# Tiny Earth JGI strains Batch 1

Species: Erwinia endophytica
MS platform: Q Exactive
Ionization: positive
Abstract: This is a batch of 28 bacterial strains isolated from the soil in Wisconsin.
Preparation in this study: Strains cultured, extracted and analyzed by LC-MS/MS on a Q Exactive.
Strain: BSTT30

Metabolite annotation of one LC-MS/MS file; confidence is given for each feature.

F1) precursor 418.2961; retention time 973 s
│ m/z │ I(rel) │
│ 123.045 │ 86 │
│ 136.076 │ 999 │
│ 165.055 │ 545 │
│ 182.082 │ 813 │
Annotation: C25H40NO4+; most likely C25H39NO4 as [M+H]+. No structure assigned. Class: Carboxylic acids and derivatives.
Annotated peaks: 182.082 = C9H12NO3+ | 165.055 = C9H9O3+ | 136.076 = C8H10NO+ | 123.045 = C7H7O2+

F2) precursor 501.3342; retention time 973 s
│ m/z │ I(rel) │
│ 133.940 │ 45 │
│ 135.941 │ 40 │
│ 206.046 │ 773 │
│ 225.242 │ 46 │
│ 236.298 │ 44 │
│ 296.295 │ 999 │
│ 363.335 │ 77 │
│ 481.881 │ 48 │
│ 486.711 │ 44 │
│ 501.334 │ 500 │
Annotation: No annotation.

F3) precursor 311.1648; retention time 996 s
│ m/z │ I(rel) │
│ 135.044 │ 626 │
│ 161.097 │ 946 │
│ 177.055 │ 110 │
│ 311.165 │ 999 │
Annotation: Ion formula C20H23O3+; adduct and structure open. Class: Linear 1,3-diarylpropanoids.
Annotated peaks: 311.165 = C20H23O3+ precursor | 177.055 = C10H9O3+ (loss of C10H14) | 161.097 = C11H13O+ (loss of C9H10O2) | 135.044 = C8H7O2+ (loss of C12H16O)

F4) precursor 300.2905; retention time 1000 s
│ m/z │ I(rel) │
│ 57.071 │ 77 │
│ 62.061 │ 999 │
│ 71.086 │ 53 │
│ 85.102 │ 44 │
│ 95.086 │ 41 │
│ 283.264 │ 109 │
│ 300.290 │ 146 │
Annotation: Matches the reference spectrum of Palmitoylethanolamide. Formula C18H37NO2, ion [M+H]+, structure C(CO)NC(=O)CCCCCCCCCCCCCCC. The spectrum does not place double bonds or branches. (Organic acids and derivatives / Carboximidic acids and derivatives).
Annotated peaks: 300.290 = C18H38NO2+ precursor | 283.264 = C18H35O2+ (loss of NH3) | 95.086 = C7H11+ | 85.102 = C6H13+ | 71.086 = C5H11+ | 62.061 = C2H8NO+ | 57.071 = C4H9+

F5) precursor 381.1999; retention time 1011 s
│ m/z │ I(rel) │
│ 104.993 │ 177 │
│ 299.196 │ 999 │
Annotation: Not annotated.

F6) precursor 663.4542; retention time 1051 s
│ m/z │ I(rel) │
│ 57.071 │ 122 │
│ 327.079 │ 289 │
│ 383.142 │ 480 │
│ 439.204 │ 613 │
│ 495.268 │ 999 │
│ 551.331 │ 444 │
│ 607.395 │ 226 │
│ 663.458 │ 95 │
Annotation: Unassigned.

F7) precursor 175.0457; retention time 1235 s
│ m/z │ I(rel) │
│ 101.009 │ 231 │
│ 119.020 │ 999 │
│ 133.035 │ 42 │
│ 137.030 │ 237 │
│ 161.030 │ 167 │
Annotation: Unassigned.

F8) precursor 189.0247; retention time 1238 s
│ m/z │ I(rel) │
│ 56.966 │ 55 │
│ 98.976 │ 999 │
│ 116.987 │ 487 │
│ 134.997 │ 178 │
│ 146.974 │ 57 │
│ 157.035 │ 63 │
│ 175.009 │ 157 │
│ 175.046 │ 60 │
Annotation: No annotation.

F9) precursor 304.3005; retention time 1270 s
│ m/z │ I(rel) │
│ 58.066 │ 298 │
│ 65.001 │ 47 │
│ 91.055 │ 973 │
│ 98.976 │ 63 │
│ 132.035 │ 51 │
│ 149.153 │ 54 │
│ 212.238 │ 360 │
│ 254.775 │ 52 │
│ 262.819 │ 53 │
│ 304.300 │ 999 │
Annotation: Benzododecinium, CCCCCCCCCCCC[N+](C)(C)Cc1ccccc1 or a close isomer (C21H38N, [M]+). Class: Benzene and substituted derivatives.
Annotated peaks: 304.300 = C21H38N+ precursor | 212.238 = C14H30N+ (loss of C7H8) | 91.055 = C7H7+ | 58.066 = C3H8N+
Possible structures for C21H38N [M]+ (probability): Benzododecinium, CCCCCCCCCCCC[N+](C)(C)Cc1ccccc1: 48% | other: 52%
